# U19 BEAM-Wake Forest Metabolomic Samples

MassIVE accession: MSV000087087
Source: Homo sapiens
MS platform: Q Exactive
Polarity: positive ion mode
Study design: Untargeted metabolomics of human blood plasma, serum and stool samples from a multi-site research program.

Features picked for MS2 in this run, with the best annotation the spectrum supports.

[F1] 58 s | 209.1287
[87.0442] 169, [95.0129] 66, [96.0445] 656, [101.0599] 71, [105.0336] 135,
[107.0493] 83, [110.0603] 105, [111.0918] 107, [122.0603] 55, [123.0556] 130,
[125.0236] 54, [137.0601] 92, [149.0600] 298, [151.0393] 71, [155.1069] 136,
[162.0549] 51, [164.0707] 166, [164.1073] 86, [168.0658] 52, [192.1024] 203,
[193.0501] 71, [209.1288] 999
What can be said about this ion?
Ion formula C11H17N2O2+; adduct and structure open. Confidence 0.93.
Assigned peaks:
  87.0442 = C4H7O2+
  95.0129 = C5H3O2+
  96.0445 = C5H6NO+
  101.0599 = C5H9O2+
  105.0336 = C7H5O+
  107.0493 = C7H7O+
  110.0603 = C6H8NO+ loss of C5H9NO
  111.0918 = C6H11N2+ loss of C5H6O2
  122.0603 = C7H8NO+ loss of C4H9NO
  123.0556 = C6H7N2O+ loss of C5H10O
  137.0601 = C8H9O2+ loss of C3H8N2
  149.0600 = C9H9O2+ loss of C2H8N2
  155.1069 = C9H15O2+ loss of C2H2N2
  164.0707 = C9H10NO2+ loss of C2H7N
  164.1073 = C10H14NO+ loss of CH3NO
  192.1024 = C11H14NO2+ loss of NH3
  209.1288 = precursor

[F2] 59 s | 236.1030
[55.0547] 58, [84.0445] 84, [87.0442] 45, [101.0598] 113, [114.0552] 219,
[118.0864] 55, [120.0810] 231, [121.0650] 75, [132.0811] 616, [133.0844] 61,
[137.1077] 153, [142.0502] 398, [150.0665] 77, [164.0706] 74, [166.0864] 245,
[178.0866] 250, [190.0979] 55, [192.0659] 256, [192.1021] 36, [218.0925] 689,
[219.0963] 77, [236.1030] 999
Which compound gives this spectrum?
Ion formula C11H14N3O3+; adduct and structure open. Confidence 0.93.
Assigned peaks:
  55.0547 = C4H7+
  84.0445 = C4H6NO+
  87.0442 = C4H7O2+
  101.0598 = C5H9O2+
  114.0552 = C5H8NO2+
  120.0810 = C8H10N+
  121.0650 = C8H9O+
  132.0811 = C9H10N+
  137.1077 = C8H13N2+ loss of C3HNO3
  142.0502 = C6H8NO3+ loss of C5H6N2
  150.0665 = C7H8N3O+ loss of C4H6O2
  164.0706 = C9H10NO2+ loss of C2H4N2O
  166.0864 = C9H12NO2+ loss of C2H2N2O
  178.0866 = C10H12NO2+ loss of CH2N2O
  190.0979 = C10H12N3O+ loss of CH2O2
  192.0659 = C10H10NO3+ loss of CH4N2
  218.0925 = C11H12N3O2+ loss of H2O
  236.1030 = precursor

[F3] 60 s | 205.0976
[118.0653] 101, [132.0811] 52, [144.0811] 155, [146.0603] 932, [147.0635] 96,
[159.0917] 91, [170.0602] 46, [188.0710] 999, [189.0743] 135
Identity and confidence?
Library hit: Tryptophan; C11H12N2O2; [M+H]+; NC(Cc1c[nH]c2ccccc12)C(=O)O. Alternative with the same formula: O=C(O)CNCc1c[nH]c2ccccc12.
Assigned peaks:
  118.0653 = C8H8N+ loss of C3H5NO2
  132.0811 = C9H10N+ loss of C2H3NO2
  144.0811 = C10H10N+ loss of CH3NO2
  146.0603 = C9H8NO+ loss of C2H5NO
  159.0917 = C10H11N2+ loss of CH2O2
  170.0602 = C11H8NO+ loss of H2O + NH3
  188.0710 = C11H10NO2+ loss of NH3

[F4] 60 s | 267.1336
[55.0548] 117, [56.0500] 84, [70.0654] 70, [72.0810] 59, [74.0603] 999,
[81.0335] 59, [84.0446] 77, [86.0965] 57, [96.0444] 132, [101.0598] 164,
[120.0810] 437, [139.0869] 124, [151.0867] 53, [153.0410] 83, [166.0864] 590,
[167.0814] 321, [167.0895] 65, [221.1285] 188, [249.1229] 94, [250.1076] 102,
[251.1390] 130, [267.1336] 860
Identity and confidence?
Formula C13H18N2O4, ion [M+H]+. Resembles H-Thr-Phe-OH (CC(O)C(N)C(=O)NC(Cc1ccccc1)C(=O)O) but not peak for peak; possibly an isomer.
Assigned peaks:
  56.0500 = C3H6N+
  70.0654 = C4H8N+
  72.0810 = C4H10N+
  74.0603 = C3H8NO+
  84.0446 = C4H6NO+
  86.0965 = C5H12N+
  96.0444 = C5H6NO+
  120.0810 = C8H10N+
  166.0864 = C9H12NO2+
  221.1285 = C12H17N2O2+ loss of CH2O2
  249.1229 = C13H17N2O3+ loss of H2O
  267.1336 = precursor

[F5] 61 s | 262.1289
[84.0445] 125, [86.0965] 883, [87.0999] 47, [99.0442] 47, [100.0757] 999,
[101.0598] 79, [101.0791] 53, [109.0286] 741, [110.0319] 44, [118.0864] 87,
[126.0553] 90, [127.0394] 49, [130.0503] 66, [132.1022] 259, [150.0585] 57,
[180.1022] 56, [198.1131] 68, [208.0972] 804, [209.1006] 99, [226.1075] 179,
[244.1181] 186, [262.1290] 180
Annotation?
Ion C11H20NO6+, likely [M+H]+ of C11H19NO6; structure open. Confidence 0.97.
Assigned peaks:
  84.0445 = C4H6NO+
  86.0965 = C5H12N+
  99.0442 = C5H7O2+
  100.0757 = C5H10NO+
  101.0598 = C5H9O2+
  109.0286 = C6H5O2+
  118.0864 = C5H12NO2+
  126.0553 = C6H8NO2+
  127.0394 = C6H7O3+
  130.0503 = C5H8NO3+
  132.1022 = C6H14NO2+
  180.1022 = C10H14NO2+ loss of CH6O4
  198.1131 = C10H16NO3+ loss of CH2O2 + H2O
  208.0972 = C11H14NO3+ loss of 3 H2O
  226.1075 = C11H16NO4+ loss of 2 H2O
  244.1181 = C11H18NO5+ loss of H2O
  262.1290 = precursor
Candidates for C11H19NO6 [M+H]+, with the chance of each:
  CC(O)(CC(=O)O)CC(=O)NCCCCC(=O)O (in silico), p=14%
  other, p=86%

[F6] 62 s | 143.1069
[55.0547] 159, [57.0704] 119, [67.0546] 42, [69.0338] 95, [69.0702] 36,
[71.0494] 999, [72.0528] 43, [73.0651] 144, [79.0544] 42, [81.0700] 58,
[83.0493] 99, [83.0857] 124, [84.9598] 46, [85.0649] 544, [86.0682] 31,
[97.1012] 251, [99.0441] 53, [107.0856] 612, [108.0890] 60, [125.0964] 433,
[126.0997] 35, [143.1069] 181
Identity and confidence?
Ion formula C8H15O2+; adduct and structure open. Confidence 1.00.
Assigned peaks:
  55.0547 = C4H7+ loss of C4H8O2
  57.0704 = C4H9+ loss of C4H6O2
  67.0546 = C5H7+ loss of C3H8O2
  69.0338 = C4H5O+ loss of C4H10O
  71.0494 = C4H7O+ loss of C4H8O
  73.0651 = C4H9O+ loss of C4H6O
  79.0544 = C6H7+ loss of C2H8O2
  81.0700 = C6H9+ loss of C2H6O2
  83.0493 = C5H7O+ loss of C3H8O
  83.0857 = C6H11+ loss of C2H4O2
  85.0649 = C5H9O+ loss of C3H6O
  97.1012 = C7H13+ loss of CH2O2
  99.0441 = C5H7O2+ loss of C3H8
  107.0856 = C8H11+ loss of 2 H2O
  125.0964 = C8H13O+ loss of H2O
  143.1069 = precursor

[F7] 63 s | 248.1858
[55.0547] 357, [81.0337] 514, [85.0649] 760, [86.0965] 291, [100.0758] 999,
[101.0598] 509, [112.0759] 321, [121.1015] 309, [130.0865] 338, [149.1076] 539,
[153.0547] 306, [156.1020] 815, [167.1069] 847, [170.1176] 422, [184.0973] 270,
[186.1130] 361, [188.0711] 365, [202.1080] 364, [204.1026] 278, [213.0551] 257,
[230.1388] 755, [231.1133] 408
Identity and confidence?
Ion formula C12H26NO4+; adduct and structure open. Confidence 0.98.
Assigned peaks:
  55.0547 = C4H7+
  81.0337 = C5H5O+
  85.0649 = C5H9O+
  101.0598 = C5H9O2+
  121.1015 = C9H13+
  167.1069 = C10H15O2+ loss of C2H11NO2
  170.1176 = C9H16NO2+ loss of C3H10O2
  186.1130 = C9H16NO3+ loss of C3H10O

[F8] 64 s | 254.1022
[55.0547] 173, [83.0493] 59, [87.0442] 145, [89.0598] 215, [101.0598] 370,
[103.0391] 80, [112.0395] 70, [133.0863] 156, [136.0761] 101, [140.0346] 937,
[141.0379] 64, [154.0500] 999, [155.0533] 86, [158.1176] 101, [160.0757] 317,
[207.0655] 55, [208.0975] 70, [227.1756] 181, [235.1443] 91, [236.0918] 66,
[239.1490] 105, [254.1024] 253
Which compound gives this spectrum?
Ion C12H16NO5+, likely [M+H]+ of C12H15NO5; structure open. Confidence 0.98.
Assigned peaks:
  55.0547 = C4H7+
  83.0493 = C5H7O+
  87.0442 = C4H7O2+
  89.0598 = C4H9O2+
  101.0598 = C5H9O2+
  103.0391 = C4H7O3+
  112.0395 = C5H6NO2+
  133.0863 = C6H13O3+
  136.0761 = C8H10NO+
  140.0346 = C6H6NO3+
  154.0500 = C7H8NO3+
  160.0757 = C10H10NO+ loss of C2H6O4
  207.0655 = C11H11O4+ loss of CH5NO
  208.0975 = C11H14NO3+ loss of CH2O2
  236.0918 = C12H14NO4+ loss of H2O
  254.1024 = precursor

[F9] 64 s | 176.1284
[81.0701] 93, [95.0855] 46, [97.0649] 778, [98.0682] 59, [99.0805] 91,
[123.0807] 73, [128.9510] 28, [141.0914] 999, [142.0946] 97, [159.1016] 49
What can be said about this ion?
Ion C8H18NO3+, likely [M+NH4]+ of C8H14O3; structure open. Confidence 0.96.
Assigned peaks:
  81.0701 = C6H9+ loss of C2H9NO3
  95.0855 = C7H11+ loss of CH7NO3
  97.0649 = C6H9O+ loss of C2H9NO2
  99.0805 = C6H11O+ loss of C2H7NO2
  123.0807 = C8H11O+ loss of 2 H2O + NH3
  141.0914 = C8H13O2+ loss of H2O + NH3
  159.1016 = C8H15O3+ loss of NH3
Candidates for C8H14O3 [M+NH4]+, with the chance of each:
  5-ethyl-5-[(1R)-1-hydroxyethyl]oxolan-2-one, CCC1(C(C)O)CCC(=O)O1, p=5%
  4-ethyl-5-oxohexanoic acid, CCC(CCC(=O)O)C(C)=O, p=5%
  6-(1-hydroxyethyl)-5-methyloxan-2-one, CC(O)C1OC(=O)CCC1C, p=4%
  other, p=86%

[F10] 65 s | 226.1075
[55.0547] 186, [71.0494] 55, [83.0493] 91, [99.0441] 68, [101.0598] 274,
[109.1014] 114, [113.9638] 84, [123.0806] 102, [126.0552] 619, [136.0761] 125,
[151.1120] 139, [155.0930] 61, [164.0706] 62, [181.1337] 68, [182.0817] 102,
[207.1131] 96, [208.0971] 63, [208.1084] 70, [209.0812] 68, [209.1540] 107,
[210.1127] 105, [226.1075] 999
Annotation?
Ion formula C11H16NO4+; adduct and structure open. Confidence 0.99.
Assigned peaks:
  55.0547 = C4H7+
  71.0494 = C4H7O+
  83.0493 = C5H7O+
  99.0441 = C5H7O2+
  101.0598 = C5H9O2+
  109.1014 = C8H13+
  123.0806 = C8H11O+
  126.0552 = C6H8NO2+
  136.0761 = C8H10NO+ loss of C3H6O3
  151.1120 = C10H15O+ loss of CHNO3
  164.0706 = C9H10NO2+ loss of C2H6O2
  182.0817 = C9H12NO3+ loss of C2H4O
  208.0971 = C11H14NO3+ loss of H2O
  209.0812 = C11H13O4+ loss of NH3
  226.1075 = precursor

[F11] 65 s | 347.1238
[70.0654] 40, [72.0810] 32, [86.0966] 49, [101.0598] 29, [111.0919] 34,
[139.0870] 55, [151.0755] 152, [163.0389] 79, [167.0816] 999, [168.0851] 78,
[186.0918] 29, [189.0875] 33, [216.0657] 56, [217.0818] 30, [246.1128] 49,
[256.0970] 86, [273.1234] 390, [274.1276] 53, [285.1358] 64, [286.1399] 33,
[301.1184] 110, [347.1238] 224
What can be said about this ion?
Ion C17H19N2O6+, likely [M+H]+ of C17H18N2O6; structure open. Confidence 0.93.
Assigned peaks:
  86.0966 = C5H12N+
  139.0870 = C7H11N2O+
  151.0755 = C9H11O2+
  163.0389 = C9H7O3+
  167.0816 = C8H11N2O2+
  216.0657 = C12H10NO3+
  246.1128 = C14H16NO3+
  256.0970 = C15H14NO3+ loss of C2H5NO3
  273.1234 = C15H17N2O3+ loss of C2H2O3
  301.1184 = C16H17N2O4+ loss of CH2O2
  347.1238 = precursor

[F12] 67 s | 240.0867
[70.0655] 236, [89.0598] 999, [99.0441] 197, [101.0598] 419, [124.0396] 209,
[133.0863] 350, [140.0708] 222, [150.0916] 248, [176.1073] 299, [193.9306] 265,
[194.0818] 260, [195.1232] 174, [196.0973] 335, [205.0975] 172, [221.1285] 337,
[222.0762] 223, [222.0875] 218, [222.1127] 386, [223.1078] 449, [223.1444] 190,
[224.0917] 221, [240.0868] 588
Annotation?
Ion formula C11H14NO5+; adduct and structure open. Confidence 0.90.
Assigned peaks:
  70.0655 = C4H8N+
  89.0598 = C4H9O2+
  99.0441 = C5H7O2+
  101.0598 = C5H9O2+
  124.0396 = C6H6NO2+
  140.0708 = C7H10NO2+
  150.0916 = C9H12NO+ loss of C2H2O4
  194.0818 = C10H12NO3+ loss of CH2O2
  196.0973 = C10H14NO3+ loss of CO2
  222.0762 = C11H12NO4+ loss of H2O
  240.0868 = precursor
Candidates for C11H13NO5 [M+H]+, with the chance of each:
  2-[(carboxymethyl)(methyl)amino]-5-methoxybenzoic acid, COc1ccc(N(C)CC(=O)O)c(C(=O)O)c1, p=14%
  O=C1OC2C(O)C(=CCO)C3=CC(O)CN1C32 (in silico), p=4%
  other, p=82%

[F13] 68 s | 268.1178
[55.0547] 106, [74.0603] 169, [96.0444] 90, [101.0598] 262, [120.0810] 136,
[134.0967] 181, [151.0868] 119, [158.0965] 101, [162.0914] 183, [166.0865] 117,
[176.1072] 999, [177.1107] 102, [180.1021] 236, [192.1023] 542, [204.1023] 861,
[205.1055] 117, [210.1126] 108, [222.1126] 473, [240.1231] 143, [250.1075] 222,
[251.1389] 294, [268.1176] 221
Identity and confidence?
Ion formula C13H18NO5+; adduct and structure open. Confidence 0.99.
Assigned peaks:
  55.0547 = C4H7+
  74.0603 = C3H8NO+
  96.0444 = C5H6NO+
  101.0598 = C5H9O2+
  120.0810 = C8H10N+
  134.0967 = C9H12N+
  158.0965 = C11H12N+
  162.0914 = C10H12NO+
  166.0865 = C9H12NO2+
  176.1072 = C11H14NO+ loss of C2H4O4
  180.1021 = C10H14NO2+ loss of C3H4O3
  192.1023 = C11H14NO2+ loss of C2H4O3
  204.1023 = C12H14NO2+ loss of CH2O2 + H2O
  210.1126 = C11H16NO3+ loss of C2H2O2
  222.1126 = C12H16NO3+ loss of CH2O2
  240.1231 = C12H18NO4+ loss of CO
  250.1075 = C13H16NO4+ loss of H2O
  268.1176 = precursor

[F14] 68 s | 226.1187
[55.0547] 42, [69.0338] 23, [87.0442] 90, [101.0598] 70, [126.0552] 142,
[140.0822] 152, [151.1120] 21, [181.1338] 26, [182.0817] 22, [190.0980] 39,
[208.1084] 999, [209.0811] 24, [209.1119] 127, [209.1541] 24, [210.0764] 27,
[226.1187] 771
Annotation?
Ion C10H16N3O3+, likely [M+H]+ of C10H15N3O3; structure open. Confidence 0.94.
Assigned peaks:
  55.0547 = C4H7+
  87.0442 = C4H7O2+
  101.0598 = C5H9O2+
  126.0552 = C6H8NO2+
  140.0822 = C6H10N3O+ loss of C4H6O2
  208.1084 = C10H14N3O2+ loss of H2O
  226.1187 = precursor

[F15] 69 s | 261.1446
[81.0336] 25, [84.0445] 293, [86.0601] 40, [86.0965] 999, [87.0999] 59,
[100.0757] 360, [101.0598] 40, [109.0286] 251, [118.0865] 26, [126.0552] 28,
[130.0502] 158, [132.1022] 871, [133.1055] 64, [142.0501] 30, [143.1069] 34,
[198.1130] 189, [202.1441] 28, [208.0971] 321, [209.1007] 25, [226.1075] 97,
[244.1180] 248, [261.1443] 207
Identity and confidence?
C11H20N2O5, [M+H]+: gamma-Glutamylleucine or an isomer (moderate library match). C(CC(C)C)(NC(=O)CCC(N)C(=O)O)C(=O)O.
Assigned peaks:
  84.0445 = C4H6NO+
  86.0601 = C4H8NO+
  86.0965 = C5H12N+
  130.0502 = C5H8NO3+
  132.1022 = C6H14NO2+
  142.0501 = C6H8NO3+
  198.1130 = C10H16NO3+ loss of CH5NO2
  244.1180 = C11H18NO5+ loss of NH3
  261.1443 = precursor

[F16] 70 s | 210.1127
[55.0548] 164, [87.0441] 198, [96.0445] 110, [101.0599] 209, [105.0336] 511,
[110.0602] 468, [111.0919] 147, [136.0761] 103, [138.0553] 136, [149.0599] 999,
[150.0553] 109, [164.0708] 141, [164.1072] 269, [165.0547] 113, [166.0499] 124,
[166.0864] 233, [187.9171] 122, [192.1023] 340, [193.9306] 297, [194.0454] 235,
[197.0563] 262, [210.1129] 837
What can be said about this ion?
Best ion formula, uncertain: C11H16NO3+. Confidence 0.88.
Assigned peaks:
  55.0548 = C4H7+
  87.0441 = C4H7O2+
  96.0445 = C5H6NO+
  101.0599 = C5H9O2+
  105.0336 = C7H5O+
  110.0602 = C6H8NO+
  136.0761 = C8H10NO+ loss of C3H6O2
  138.0553 = C7H8NO2+ loss of C4H8O
  149.0599 = C9H9O2+ loss of C2H7NO
  150.0553 = C8H8NO2+ loss of C3H8O
  164.0708 = C9H10NO2+ loss of C2H6O
  164.1072 = C10H14NO+ loss of CH2O2
  165.0547 = C9H9O3+ loss of C2H7N
  166.0499 = C8H8NO3+ loss of C3H8
  166.0864 = C9H12NO2+ loss of C2H4O
  192.1023 = C11H14NO2+ loss of H2O
  210.1129 = precursor

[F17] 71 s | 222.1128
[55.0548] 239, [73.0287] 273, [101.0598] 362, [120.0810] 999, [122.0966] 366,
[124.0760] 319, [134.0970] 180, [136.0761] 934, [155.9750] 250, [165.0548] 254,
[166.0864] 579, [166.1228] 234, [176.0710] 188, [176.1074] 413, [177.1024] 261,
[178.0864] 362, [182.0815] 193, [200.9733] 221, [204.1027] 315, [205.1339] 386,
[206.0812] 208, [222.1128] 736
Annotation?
Ion formula C12H16NO3+; adduct and structure open. Confidence 0.99.
Assigned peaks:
  55.0548 = C4H7+
  73.0287 = C3H5O2+
  101.0598 = C5H9O2+
  120.0810 = C8H10N+
  122.0966 = C8H12N+
  124.0760 = C7H10NO+ loss of C5H6O2
  134.0970 = C9H12N+ loss of C3H4O3
  136.0761 = C8H10NO+ loss of C4H6O2
  165.0548 = C9H9O3+ loss of C3H7N
  166.0864 = C9H12NO2+ loss of C3H4O
  166.1228 = C10H16NO+ loss of C2O2
  176.0710 = C10H10NO2+ loss of C2H6O
  176.1074 = C11H14NO+ loss of CH2O2
  178.0864 = C10H12NO2+ loss of C2H4O
  182.0815 = C9H12NO3+ loss of C3H4
  204.1027 = C12H14NO2+ loss of H2O
  206.0812 = C11H12NO3+ loss of CH4
  222.1128 = precursor

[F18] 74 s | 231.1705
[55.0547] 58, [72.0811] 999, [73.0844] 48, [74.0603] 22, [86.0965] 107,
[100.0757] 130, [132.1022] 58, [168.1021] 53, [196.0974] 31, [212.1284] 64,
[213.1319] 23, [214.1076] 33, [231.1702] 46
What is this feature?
Ion C11H23N2O3+, likely [M+H]+ of C11H22N2O3; structure open. Likely class: Carboxylic acids and derivatives. Confidence 0.96.
Assigned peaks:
  55.0547 = C4H7+
  72.0811 = C4H10N+
  86.0965 = C5H12N+
  100.0757 = C5H10NO+
  132.1022 = C6H14NO2+ loss of C5H9NO
  168.1021 = C9H14NO2+ loss of C2H9NO
  231.1702 = precursor
Candidates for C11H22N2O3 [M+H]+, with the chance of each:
  Valylleucine, CC(C)CC(NC(=O)C(N)C(C)C)C(=O)O, p=8%
  ValylIsoleucine, CCC(C)C(NC(=O)C(N)C(C)C)C(=O)O, p=5%
  other, p=87%

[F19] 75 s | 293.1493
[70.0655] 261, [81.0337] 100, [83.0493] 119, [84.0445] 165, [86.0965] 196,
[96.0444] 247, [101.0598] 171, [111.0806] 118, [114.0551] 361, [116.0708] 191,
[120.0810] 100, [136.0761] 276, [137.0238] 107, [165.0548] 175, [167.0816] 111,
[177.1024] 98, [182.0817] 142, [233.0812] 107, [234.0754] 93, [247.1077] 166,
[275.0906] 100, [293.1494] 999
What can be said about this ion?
Best ion formula, uncertain: C15H21N2O4+. Confidence 0.58.
Assigned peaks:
  70.0655 = C4H8N+
  81.0337 = C5H5O+
  83.0493 = C5H7O+
  84.0445 = C4H6NO+
  86.0965 = C5H12N+
  96.0444 = C5H6NO+
  101.0598 = C5H9O2+
  111.0806 = C7H11O+
  114.0551 = C5H8NO2+
  116.0708 = C5H10NO2+
  120.0810 = C8H10N+
  136.0761 = C8H10NO+
  137.0238 = C7H5O3+
  165.0548 = C9H9O3+
  167.0816 = C8H11N2O2+
  177.1024 = C10H13N2O+
  182.0817 = C9H12NO3+
  233.0812 = C13H13O4+ loss of C2H8N2
  234.0754 = C12H12NO4+ loss of C3H9N
  247.1077 = C13H15N2O3+ loss of C2H6O
  293.1494 = precursor

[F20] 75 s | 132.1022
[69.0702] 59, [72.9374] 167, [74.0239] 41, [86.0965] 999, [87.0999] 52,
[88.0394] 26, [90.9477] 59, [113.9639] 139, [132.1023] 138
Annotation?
Ion C6H14NO2+, likely [M+H]+ of C6H13NO2; structure open. Likely class: Carboxylic acids and derivatives. Confidence 0.98.
Assigned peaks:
  69.0702 = C5H9+ loss of CH5NO2
  74.0239 = C2H4NO2+ loss of C4H10
  86.0965 = C5H12N+ loss of CH2O2
  132.1023 = precursor
Candidates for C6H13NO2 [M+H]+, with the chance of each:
  Leucine, CC(C)CC(N)C(=O)O, p=11%
  Isoleucine, CCC(C)C(N)C(=O)O, p=11%
  Norleucine, CCCCC(N)C(=O)O, p=5%
  other, p=73%

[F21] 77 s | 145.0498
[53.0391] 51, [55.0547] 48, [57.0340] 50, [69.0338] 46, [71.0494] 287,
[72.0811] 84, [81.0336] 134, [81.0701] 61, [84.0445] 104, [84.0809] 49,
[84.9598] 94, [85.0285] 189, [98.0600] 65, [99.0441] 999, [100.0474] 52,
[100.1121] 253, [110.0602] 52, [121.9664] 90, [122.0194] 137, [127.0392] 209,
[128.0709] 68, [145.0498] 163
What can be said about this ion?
Ion formula C6H9O4+; adduct and structure open. Confidence 1.00.
Assigned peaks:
  53.0391 = C4H5+ loss of C2H4O4
  55.0547 = C4H7+ loss of C2H2O4
  57.0340 = C3H5O+ loss of C3H4O3
  69.0338 = C4H5O+ loss of C2H4O3
  71.0494 = C4H7O+ loss of C2H2O3
  81.0336 = C5H5O+ loss of CH2O2 + H2O
  85.0285 = C4H5O2+ loss of C2H4O2
  99.0441 = C5H7O2+ loss of CH2O2
  127.0392 = C6H7O3+ loss of H2O
  145.0498 = precursor

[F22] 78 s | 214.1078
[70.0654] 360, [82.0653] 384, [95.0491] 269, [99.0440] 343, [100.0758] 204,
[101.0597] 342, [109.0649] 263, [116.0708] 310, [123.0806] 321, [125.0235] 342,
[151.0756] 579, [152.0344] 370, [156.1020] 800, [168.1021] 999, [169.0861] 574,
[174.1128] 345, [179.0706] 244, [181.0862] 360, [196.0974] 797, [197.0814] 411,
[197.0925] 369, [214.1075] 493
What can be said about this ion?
Ion formula C10H16NO4+; adduct and structure open. Confidence 0.99.
Assigned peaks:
  70.0654 = C4H8N+
  82.0653 = C5H8N+
  95.0491 = C6H7O+
  99.0440 = C5H7O2+
  100.0758 = C5H10NO+
  101.0597 = C5H9O2+
  109.0649 = C7H9O+
  116.0708 = C5H10NO2+ loss of C5H6O2
  123.0806 = C8H11O+ loss of C2H5NO3
  125.0235 = C6H5O3+ loss of C4H11NO
  151.0756 = C9H11O2+ loss of CH5NO2
  152.0344 = C7H6NO3+ loss of C3H10O
  156.1020 = C8H14NO2+ loss of C2H2O2
  168.1021 = C9H14NO2+ loss of CH2O2
  169.0861 = C9H13O3+ loss of CH3NO
  179.0706 = C10H11O3+ loss of H2O + NH3
  196.0974 = C10H14NO3+ loss of H2O
  197.0814 = C10H13O4+ loss of NH3
  214.1075 = precursor

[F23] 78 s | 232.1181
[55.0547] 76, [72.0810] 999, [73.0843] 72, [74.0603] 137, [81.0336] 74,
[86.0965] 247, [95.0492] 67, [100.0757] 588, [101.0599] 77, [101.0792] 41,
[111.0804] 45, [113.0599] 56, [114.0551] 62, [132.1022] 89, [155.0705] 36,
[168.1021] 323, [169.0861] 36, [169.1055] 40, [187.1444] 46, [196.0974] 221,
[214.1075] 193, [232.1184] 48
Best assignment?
Ion C10H18NO5+, likely [M+H]+ of C10H17NO5; structure open. Confidence 0.99.
Assigned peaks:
  55.0547 = C4H7+
  72.0810 = C4H10N+
  74.0603 = C3H8NO+
  81.0336 = C5H5O+
  86.0965 = C5H12N+
  95.0492 = C6H7O+
  100.0757 = C5H10NO+
  101.0599 = C5H9O2+
  111.0804 = C7H11O+
  113.0599 = C6H9O2+
  114.0551 = C5H8NO2+
  132.1022 = C6H14NO2+
  168.1021 = C9H14NO2+ loss of CH2O2 + H2O
  196.0974 = C10H14NO3+ loss of 2 H2O
  214.1075 = C10H16NO4+ loss of H2O
  232.1184 = precursor

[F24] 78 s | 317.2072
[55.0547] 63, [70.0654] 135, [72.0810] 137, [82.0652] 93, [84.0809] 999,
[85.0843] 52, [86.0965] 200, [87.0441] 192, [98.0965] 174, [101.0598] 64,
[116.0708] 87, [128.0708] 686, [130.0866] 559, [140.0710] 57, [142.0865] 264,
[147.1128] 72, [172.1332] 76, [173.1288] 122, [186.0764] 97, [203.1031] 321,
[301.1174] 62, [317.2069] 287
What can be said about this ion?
Ion C15H29N2O5+, likely [M+H]+ of C15H28N2O5; structure open. Confidence 0.87.
Assigned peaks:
  55.0547 = C4H7+
  70.0654 = C4H8N+
  72.0810 = C4H10N+
  82.0652 = C5H8N+
  84.0809 = C5H10N+
  86.0965 = C5H12N+
  87.0441 = C4H7O2+
  98.0965 = C6H12N+
  101.0598 = C5H9O2+
  116.0708 = C5H10NO2+
  128.0708 = C6H10NO2+
  130.0866 = C6H12NO2+
  140.0710 = C7H10NO2+
  142.0865 = C7H12NO2+
  147.1128 = C6H15N2O2+
  172.1332 = C9H18NO2+
  173.1288 = C8H17N2O2+
  186.0764 = C8H12NO4+
  203.1031 = C8H15N2O4+
  317.2069 = precursor

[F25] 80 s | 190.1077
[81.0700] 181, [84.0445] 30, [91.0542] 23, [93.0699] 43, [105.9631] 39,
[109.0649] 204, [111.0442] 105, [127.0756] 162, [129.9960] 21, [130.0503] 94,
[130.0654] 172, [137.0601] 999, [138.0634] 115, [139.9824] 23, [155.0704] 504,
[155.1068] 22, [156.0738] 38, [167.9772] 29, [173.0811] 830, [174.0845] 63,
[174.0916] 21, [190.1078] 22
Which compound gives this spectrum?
Ion formula C8H16NO4+; adduct and structure open. Confidence 1.00.
Assigned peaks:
  81.0700 = C6H9+
  93.0699 = C7H9+ loss of CH7NO4
  109.0649 = C7H9O+ loss of CH7NO3
  111.0442 = C6H7O2+ loss of C2H9NO2
  127.0756 = C7H11O2+ loss of CH5NO2
  137.0601 = C8H9O2+ loss of 2 H2O + NH3
  155.0704 = C8H11O3+ loss of H2O + NH3
  173.0811 = C8H13O4+ loss of NH3
  190.1078 = precursor
